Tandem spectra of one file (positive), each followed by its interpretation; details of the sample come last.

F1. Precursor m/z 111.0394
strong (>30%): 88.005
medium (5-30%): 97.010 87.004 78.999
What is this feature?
No annotation. Eluted at 1572 s.

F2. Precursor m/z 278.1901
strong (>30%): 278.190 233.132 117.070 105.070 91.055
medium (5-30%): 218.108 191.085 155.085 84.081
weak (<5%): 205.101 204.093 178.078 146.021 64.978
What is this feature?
Ion formula C20H24N+; adduct and structure open. Confidence 1.00. Eluted at 1568 s.
Assigned peaks: 84.081 = C5H10N+; 91.055 = C7H7+; 105.070 = C8H9+; 117.070 = C9H9+; 155.085 = C12H11+; 191.085 = C15H11+; 205.101 = C16H13+; 218.108 = C17H14+•; 233.132 = C18H17+; 278.190 = C20H24N+ (precursor)

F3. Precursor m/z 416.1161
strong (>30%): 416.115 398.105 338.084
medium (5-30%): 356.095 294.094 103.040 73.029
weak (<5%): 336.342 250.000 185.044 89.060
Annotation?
Likely formula C15H23NO11 ([M+Na]+, ion C15H23NNaO11+). Confidence 0.74. Eluted at 1569 s.
Assigned peaks: 73.029 = C3H5O2+; 89.060 = C4H9O2+; 103.040 = C4H7O3+; 185.044 = C8H9O5+; 294.094 = C12H17NNaO6+; 338.084 = C13H17NNaO8+; 356.095 = C13H19NNaO9+; 398.105 = C15H21NNaO10+; 416.115 = C15H23NNaO11+ (precursor)
Possible structures for C15H23NO11 [M+Na]+ (probability): CC(=O)NC1C(O)CC(O)(C(=O)O)OC1C(OC(C)=O)C(O)COC(C)=O (13%); CC(=O)NC1C(O)CC(O)(C(=O)O)OC1C(O)C(COC(C)=O)OC(C)=O (8%); CC(=O)NC(C(O)CC(=O)C(=O)O)C(O)C(OC(C)=O)C(O)COC(C)=O (4%); CC(=O)NC1C(OC(C)=O)CC(O)(C(=O)O)OC1C(O)C(O)COC(C)=O (in silico) (3%); none of these (72%)

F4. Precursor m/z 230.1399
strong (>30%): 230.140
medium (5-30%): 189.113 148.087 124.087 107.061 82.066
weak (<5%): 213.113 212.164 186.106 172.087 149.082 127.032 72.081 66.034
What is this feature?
Ion formula C12H16N5+; adduct and structure open. Likely class: Diazines. Confidence 0.99. Eluted at 1571 s.
Assigned peaks: 66.034 = C4H4N+; 72.081 = C4H10N+; 82.066 = C5H8N+; 107.061 = C6H7N2+; 124.087 = C6H10N3+; 148.087 = C8H10N3+; 149.082 = C7H9N4+; 172.087 = C10H10N3+; 189.113 = C10H13N4+; 213.113 = C12H13N4+; 230.140 = C12H16N5+ (precursor)

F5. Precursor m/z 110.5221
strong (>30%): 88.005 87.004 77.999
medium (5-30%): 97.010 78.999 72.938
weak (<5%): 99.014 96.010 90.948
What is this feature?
No confident match or formula. Eluted at 1572 s.

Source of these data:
MS platform: Q Exactive Plus
Run type: blank
Method: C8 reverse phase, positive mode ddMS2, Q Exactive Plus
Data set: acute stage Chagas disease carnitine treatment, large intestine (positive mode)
